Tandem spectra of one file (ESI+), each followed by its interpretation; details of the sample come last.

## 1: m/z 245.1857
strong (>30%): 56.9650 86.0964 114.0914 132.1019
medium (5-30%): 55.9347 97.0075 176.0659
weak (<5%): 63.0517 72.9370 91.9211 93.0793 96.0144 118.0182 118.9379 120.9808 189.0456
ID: Peaks explained: 114.0914 C6H12NO+, 86.0964 C5H12N+. Ion C12H25N2O3+, likely [M+H]+ of C12H24N2O3; structure open. Likely class: Carboxylic acids and derivatives. (p = 0.94). Elutes at 2.1 min.
Chance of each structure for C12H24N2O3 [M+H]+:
2-(6-aminohexanoylamino)-4-methylpentanoic acid, CC(C)CC(NC(=O)CCCCCN)C(=O)O 0.07
6-[(2-amino-4-methylpentanoyl)amino]hexanoic acid, CC(C)CC(N)C(=O)NCCCCCC(=O)O 0.04
not listed 0.89

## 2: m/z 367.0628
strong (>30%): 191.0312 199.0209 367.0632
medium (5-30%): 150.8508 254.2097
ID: Ion formula C14H16NaO10+; adduct and structure open. (p = 0.97). Elutes at 4.3 min.

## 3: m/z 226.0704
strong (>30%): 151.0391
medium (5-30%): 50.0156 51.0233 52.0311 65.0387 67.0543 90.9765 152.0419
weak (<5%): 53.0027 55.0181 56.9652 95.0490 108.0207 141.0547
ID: Assigned ions: 151.0391 C8H7O3+, 51.0233 C4H3+. Ion formula C10H12NO5+; adduct and structure open. Likely class: Carboxylic acids and derivatives. (p = 0.97). Elutes at 4.4 min.

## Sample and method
Organism or sample type: Homo sapiens
MS platform: Q Exactive
Sample: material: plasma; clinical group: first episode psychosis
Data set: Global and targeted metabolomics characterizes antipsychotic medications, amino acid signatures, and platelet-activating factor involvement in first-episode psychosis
